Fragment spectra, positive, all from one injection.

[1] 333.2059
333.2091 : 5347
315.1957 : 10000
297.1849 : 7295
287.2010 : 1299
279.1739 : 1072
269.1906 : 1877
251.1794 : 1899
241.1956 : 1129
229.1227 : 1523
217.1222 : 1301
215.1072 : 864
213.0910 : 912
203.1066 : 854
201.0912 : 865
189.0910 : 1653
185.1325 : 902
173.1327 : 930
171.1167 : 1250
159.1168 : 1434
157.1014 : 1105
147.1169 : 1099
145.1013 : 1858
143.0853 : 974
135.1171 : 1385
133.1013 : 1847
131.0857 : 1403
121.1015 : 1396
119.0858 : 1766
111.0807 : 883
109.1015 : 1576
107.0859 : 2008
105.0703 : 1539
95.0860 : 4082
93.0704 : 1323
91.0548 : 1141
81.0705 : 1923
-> No confident match or formula. Retention 9.7 min.

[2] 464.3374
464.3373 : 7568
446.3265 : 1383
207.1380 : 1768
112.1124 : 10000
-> Ion formula probably C27H46NO5+. Class: Steroids and steroid derivatives. Confidence 0.89. Retention 9.7 min.
Peaks: 112.1124: C7H14N+ | 207.1380: C13H19O2+ | 446.3265: C27H44NO4+ (loss of H2O) | 464.3373: precursor

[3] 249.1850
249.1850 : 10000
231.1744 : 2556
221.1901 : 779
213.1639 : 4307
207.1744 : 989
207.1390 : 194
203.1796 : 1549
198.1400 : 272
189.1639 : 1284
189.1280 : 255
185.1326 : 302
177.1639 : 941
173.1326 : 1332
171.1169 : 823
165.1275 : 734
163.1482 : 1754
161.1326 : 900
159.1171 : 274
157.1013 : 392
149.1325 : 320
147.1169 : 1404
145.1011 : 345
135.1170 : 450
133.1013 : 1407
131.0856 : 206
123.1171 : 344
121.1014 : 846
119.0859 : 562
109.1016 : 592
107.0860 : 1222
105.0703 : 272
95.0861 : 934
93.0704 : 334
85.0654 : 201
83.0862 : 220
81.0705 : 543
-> Composition C16H25O2+; not identified further. Confidence 1.00. Retention 9.8 min.
Peaks: 81.0705: C6H9+ | 83.0862: C6H11+ | 85.0654: C5H9O+ | 93.0704: C7H9+ | 95.0861: C7H11+ | 105.0703: C8H9+ | 107.0860: C8H11+ | 109.1016: C8H13+ | 119.0859: C9H11+ | 121.1014: C9H13+ | 123.1171: C9H15+ | 131.0856: C10H11+ | 133.1013: C10H13+ | 135.1170: C10H15+ | 145.1011: C11H13+ | 147.1169: C11H15+ | 149.1325: C11H17+ | 159.1171: C12H15+ (loss of C4H10O2) | 161.1326: C12H17+ (loss of C4H8O2) | 163.1482: C12H19+ (loss of C4H6O2) | 165.1275: C11H17O+ (loss of C5H8O) | 171.1169: C13H15+ (loss of C3H10O2) | 173.1326: C13H17+ (loss of C3H8O2) | 177.1639: C13H21+ (loss of C3H4O2) | 185.1326: C14H17+ (loss of C2H8O2) | 189.1280: C13H17O+ (loss of C3H8O) | 189.1639: C14H21+ (loss of C2H4O2) | 203.1796: C15H23+ (loss of CH2O2) | 207.1390: C13H19O2+ (loss of C3H6) | 207.1744: C14H23O+ (loss of C2H2O) | 213.1639: C16H21+ (loss of 2 H2O) | 221.1901: C15H25O+ (loss of CO) | 231.1744: C16H23O+ (loss of H2O) | 249.1850: precursor

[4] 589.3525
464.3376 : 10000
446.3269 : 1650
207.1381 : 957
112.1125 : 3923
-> No annotation. Retention 9.8 min.

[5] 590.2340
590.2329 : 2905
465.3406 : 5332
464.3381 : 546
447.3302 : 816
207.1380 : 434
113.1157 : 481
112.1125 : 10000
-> Unknown. Retention 9.8 min.

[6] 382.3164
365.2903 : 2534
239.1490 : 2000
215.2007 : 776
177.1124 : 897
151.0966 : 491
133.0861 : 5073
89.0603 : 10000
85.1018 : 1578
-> Ion C19H44NO6+, likely [M+NH4]+ of C19H40O6; structure open. Confidence 1.00. Retention 9.9 min.
Peaks: 85.1018: C6H13+ | 89.0603: C4H9O2+ | 133.0861: C6H13O3+ | 151.0966: C6H15O4+ | 177.1124: C8H17O4+ | 239.1490: C10H23O6+ | 365.2903: C19H41O6+ (loss of NH3)
Ranked candidates for C19H40O6 [M+NH4]+: 3,6,9,12,15-Pentaoxatetracosan-1-ol, CCCCCCCCCOCCOCCOCCOCCOCCO: 0.30 | CC(C)CCCCCCOCCOCCOCCOCCOCCO: 0.05 | CCCCCC(C)CCOCCOCCOCCOCCOCCO: 0.03 | something else: 0.62

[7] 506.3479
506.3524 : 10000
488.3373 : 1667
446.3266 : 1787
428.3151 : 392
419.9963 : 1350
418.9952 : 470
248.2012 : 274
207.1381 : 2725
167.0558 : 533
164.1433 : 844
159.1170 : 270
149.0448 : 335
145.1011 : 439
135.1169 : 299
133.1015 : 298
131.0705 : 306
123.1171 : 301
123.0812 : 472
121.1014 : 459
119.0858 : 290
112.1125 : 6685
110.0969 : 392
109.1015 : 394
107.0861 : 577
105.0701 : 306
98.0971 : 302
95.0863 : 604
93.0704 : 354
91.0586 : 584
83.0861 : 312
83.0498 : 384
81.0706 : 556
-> Unassigned. Retention 9.9 min.

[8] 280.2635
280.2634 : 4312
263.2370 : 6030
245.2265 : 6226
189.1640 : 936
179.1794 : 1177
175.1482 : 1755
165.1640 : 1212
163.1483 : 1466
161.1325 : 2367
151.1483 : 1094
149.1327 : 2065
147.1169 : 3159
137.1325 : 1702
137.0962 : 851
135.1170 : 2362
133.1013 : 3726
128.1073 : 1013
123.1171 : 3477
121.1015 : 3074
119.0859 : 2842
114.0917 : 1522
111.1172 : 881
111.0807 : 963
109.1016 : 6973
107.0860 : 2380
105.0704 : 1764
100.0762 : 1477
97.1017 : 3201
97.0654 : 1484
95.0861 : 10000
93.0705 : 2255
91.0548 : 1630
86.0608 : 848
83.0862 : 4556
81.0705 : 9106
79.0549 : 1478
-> Composition C18H34NO+; not identified further. Confidence 0.99. Retention 10.0 min.
Peaks: 79.0549: C6H7+ | 81.0705: C6H9+ | 83.0862: C6H11+ | 86.0608: C4H8NO+ | 91.0548: C7H7+ | 93.0705: C7H9+ | 95.0861: C7H11+ | 97.0654: C6H9O+ | 97.1017: C7H13+ | 100.0762: C5H10NO+ | 105.0704: C8H9+ | 107.0860: C8H11+ | 109.1016: C8H13+ | 111.0807: C7H11O+ | 111.1172: C8H15+ | 114.0917: C6H12NO+ | 119.0859: C9H11+ | 121.1015: C9H13+ | 123.1171: C9H15+ | 128.1073: C7H14NO+ | 133.1013: C10H13+ | 135.1170: C10H15+ | 137.0962: C9H13O+ | 137.1325: C10H17+ | 147.1169: C11H15+ | 149.1327: C11H17+ | 151.1483: C11H19+ | 163.1483: C12H19+ | 165.1640: C12H21+ | 179.1794: C13H23+ | 245.2265: C18H29+ (loss of H2O + NH3) | 263.2370: C18H31O+ (loss of NH3) | 280.2634: precursor

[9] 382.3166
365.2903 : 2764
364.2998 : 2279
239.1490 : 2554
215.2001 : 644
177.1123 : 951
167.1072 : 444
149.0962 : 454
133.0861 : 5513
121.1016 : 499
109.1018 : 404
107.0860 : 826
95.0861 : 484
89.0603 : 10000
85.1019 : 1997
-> Ion C19H44NO6+, likely [M+NH4]+ of C19H40O6; structure open. Confidence 0.95. Retention 10.0 min.
Peaks: 85.1019: C6H13+ | 89.0603: C4H9O2+ | 95.0861: C7H11+ | 107.0860: C8H11+ | 109.1018: C8H13+ | 121.1016: C9H13+ | 133.0861: C6H13O3+ | 149.0962: C10H13O+ | 167.1072: C10H15O2+ | 177.1123: C8H17O4+ | 239.1490: C10H23O6+ | 365.2903: C19H41O6+ (loss of NH3)
Ranked candidates for C19H40O6 [M+NH4]+: 3,6,9,12,15-Pentaoxatetracosan-1-ol, CCCCCCCCCOCCOCCOCCOCCOCCO: 0.18 | something else: 0.82

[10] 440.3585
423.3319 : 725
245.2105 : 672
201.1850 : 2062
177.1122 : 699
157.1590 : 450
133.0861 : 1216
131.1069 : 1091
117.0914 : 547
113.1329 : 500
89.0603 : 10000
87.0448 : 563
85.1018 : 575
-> Ion C22H50NO7+, likely [M+NH4]+ of C22H46O7; structure open. Confidence 0.99. Retention 10.0 min.
Peaks: 85.1018: C6H13+ | 87.0448: C4H7O2+ | 89.0603: C4H9O2+ | 113.1329: C8H17+ | 117.0914: C6H13O2+ | 131.1069: C7H15O2+ | 133.0861: C6H13O3+ | 157.1590: C10H21O+ | 177.1122: C8H17O4+ | 201.1850: C12H25O2+ | 423.3319: C22H47O7+ (loss of NH3)
Ranked candidates for C22H46O7 [M+NH4]+: CCCCCCCCOCCOCCOCCOCCOCCOCCOCC: 0.10 | CCCCCCCCCCOCCOCCOCCOCCOCCOCCO: 0.08 | something else: 0.82

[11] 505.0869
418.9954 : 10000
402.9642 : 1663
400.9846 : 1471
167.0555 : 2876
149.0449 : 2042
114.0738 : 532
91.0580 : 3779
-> Unassigned. Retention 10.1 min.

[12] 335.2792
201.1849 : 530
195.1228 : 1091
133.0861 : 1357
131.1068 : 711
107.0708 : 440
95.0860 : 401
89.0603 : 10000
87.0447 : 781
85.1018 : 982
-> Ion C18H39O5+, likely [M+H]+ of C18H38O5; structure open. Class: Organooxygen compounds. Confidence 0.95. Retention 10.1 min.
Peaks: 85.1018: C6H13+ | 87.0447: C4H7O2+ | 95.0860: C7H11+ | 107.0708: C4H11O3+ | 131.1068: C7H15O2+ | 195.1228: C8H19O5+ | 201.1849: C12H25O2+
Ranked candidates for C18H38O5 [M+H]+: 2-[2-[2-(2-decoxyethoxy)ethoxy]ethoxy]ethanol, CCCCCCCCCCOCCOCCOCCOCCO: 0.30 | 2-[2-[2-[2-(3-methylnonoxy)ethoxy]ethoxy]ethoxy]ethanol, CCCCCCC(C)CCOCCOCCOCCOCCO: 0.07 | 2-[2-[2-[2-(8-methylnonoxy)ethoxy]ethoxy]ethoxy]ethanol, CC(C)CCCCCCCOCCOCCOCCOCCO: 0.06 | 2-[2-[2-[2-(7-methylnonoxy)ethoxy]ethoxy]ethoxy]ethanol, CCC(C)CCCCCCOCCOCCOCCOCCO: 0.03 | something else: 0.54

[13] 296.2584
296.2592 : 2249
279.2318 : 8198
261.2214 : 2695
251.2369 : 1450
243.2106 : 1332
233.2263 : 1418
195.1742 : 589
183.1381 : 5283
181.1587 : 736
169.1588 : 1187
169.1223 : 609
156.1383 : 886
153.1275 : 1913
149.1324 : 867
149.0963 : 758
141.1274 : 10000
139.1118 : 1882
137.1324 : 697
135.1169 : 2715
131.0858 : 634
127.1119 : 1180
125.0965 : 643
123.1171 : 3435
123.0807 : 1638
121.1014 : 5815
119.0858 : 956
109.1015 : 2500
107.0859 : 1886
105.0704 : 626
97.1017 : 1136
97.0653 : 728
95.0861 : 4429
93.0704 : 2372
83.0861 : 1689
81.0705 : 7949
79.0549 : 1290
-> Composition C18H34NO2+; not identified further. Confidence 1.00. Retention 10.1 min.
Peaks: 79.0549: C6H7+ | 81.0705: C6H9+ | 83.0861: C6H11+ | 93.0704: C7H9+ | 95.0861: C7H11+ | 97.0653: C6H9O+ | 97.1017: C7H13+ | 105.0704: C8H9+ | 107.0859: C8H11+ | 109.1015: C8H13+ | 119.0858: C9H11+ | 121.1014: C9H13+ | 123.0807: C8H11O+ | 123.1171: C9H15+ | 125.0965: C8H13O+ | 127.1119: C8H15O+ | 131.0858: C10H11+ | 135.1169: C10H15+ | 137.1324: C10H17+ | 139.1118: C9H15O+ | 141.1274: C9H17O+ | 149.0963: C10H13O+ | 149.1324: C11H17+ | 153.1275: C10H17O+ | 156.1383: C9H18NO+ | 169.1223: C10H17O2+ | 169.1588: C11H21O+ | 181.1587: C12H21O+ | 183.1381: C11H19O2+ | 195.1742: C13H23O+ | 233.2263: C17H29+ (loss of CH5NO2) | 243.2106: C18H27+ (loss of 2 H2O + NH3) | 251.2369: C17H31O+ (loss of CH3NO) | 261.2214: C18H29O+ (loss of H2O + NH3) | 279.2318: C18H31O2+ (loss of NH3) | 296.2592: precursor

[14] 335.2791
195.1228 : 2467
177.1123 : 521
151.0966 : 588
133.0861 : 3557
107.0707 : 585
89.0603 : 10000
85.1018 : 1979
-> Composition C18H39O5+; not identified further. Class: Organooxygen compounds. Confidence 1.00. Retention 10.2 min.
Peaks: 85.1018: C6H13+ | 107.0707: C4H11O3+ | 151.0966: C6H15O4+ | 195.1228: C8H19O5+

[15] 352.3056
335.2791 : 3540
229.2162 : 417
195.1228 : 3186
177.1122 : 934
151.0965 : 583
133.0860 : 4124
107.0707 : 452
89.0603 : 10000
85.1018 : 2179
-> Ion C18H42NO5+, likely [M+NH4]+ of C18H38O5; structure open. Confidence 0.99. Retention 10.2 min.
Peaks: 85.1018: C6H13+ | 107.0707: C4H11O3+ | 151.0965: C6H15O4+ | 195.1228: C8H19O5+ | 335.2791: C18H39O5+ (loss of NH3)
Ranked candidates for C18H38O5 [M+NH4]+: 2-[2-[2-(2-decoxyethoxy)ethoxy]ethoxy]ethanol, CCCCCCCCCCOCCOCCOCCOCCO: 0.37 | 2-[2-[2-[2-(8-methylnonoxy)ethoxy]ethoxy]ethoxy]ethanol, CC(C)CCCCCCCOCCOCCOCCOCCO: 0.05 | something else: 0.58

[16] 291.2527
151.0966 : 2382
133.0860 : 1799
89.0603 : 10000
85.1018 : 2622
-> Ion C16H35O4+, likely [M+H]+ of C16H34O4; structure open. Confidence 1.00. Retention 10.2 min.
Peaks: 85.1018: C6H13+ | 151.0966: C6H15O4+
Ranked candidates for C16H34O4 [M+H]+: 2-[2-(2-decoxyethoxy)ethoxy]ethanol, CCCCCCCCCCOCCOCCOCCO: 0.30 | 2-[2-[2-(8-methylnonoxy)ethoxy]ethoxy]ethanol, CC(C)CCCCCCCOCCOCCOCCO: 0.16 | 2-[2-[2-(7-methylnonoxy)ethoxy]ethoxy]ethanol, CCC(C)CCCCCCOCCOCCOCCO: 0.06 | 2-[2-[2-(3-methylnonoxy)ethoxy]ethoxy]ethanol, CCCCCCC(C)CCOCCOCCOCCO: 0.06 | something else: 0.42

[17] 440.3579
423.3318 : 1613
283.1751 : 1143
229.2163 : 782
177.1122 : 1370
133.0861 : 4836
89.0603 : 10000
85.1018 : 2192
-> Ion C22H50NO7+, likely [M+NH4]+ of C22H46O7; structure open. Confidence 1.00. Retention 10.2 min.
Peaks: 85.1018: C6H13+ | 89.0603: C4H9O2+ | 133.0861: C6H13O3+ | 177.1122: C8H17O4+ | 229.2163: C14H29O2+ | 283.1751: C12H27O7+ | 423.3318: C22H47O7+ (loss of NH3)
Ranked candidates for C22H46O7 [M+NH4]+: CCCCCCCCCCOCCOCCOCCOCCOCCOCCO: 0.45 | CC(C)CCCCCCCOCCOCCOCCOCCOCCOCCO: 0.06 | something else: 0.49

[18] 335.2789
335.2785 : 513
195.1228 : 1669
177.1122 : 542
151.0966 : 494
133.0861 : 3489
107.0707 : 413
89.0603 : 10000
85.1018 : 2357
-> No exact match. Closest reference: Tetraethyleneglycol monobutyl ether, CCCCOCCOCCOCCOCCO ([M+H]+ 251.1853), shifted by +84.0939 (+C6H12). So [M+H]+ of C18H38O5. Treat the relationship as a lead only. May be an in-source fragment of scan 15. Retention 10.3 min.
Peaks: 107.0707: C4H11O3+ | 151.0966: C6H15O4+ | 195.1228: C8H19O5+ | 335.2785: precursor

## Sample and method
Source given for the study: environmental samples
Acquired on: Q Exactive
Preparation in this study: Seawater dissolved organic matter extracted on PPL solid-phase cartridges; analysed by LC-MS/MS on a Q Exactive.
Setting: coastal survey (SMART)
Extract: PPL solid phase extraction
Material: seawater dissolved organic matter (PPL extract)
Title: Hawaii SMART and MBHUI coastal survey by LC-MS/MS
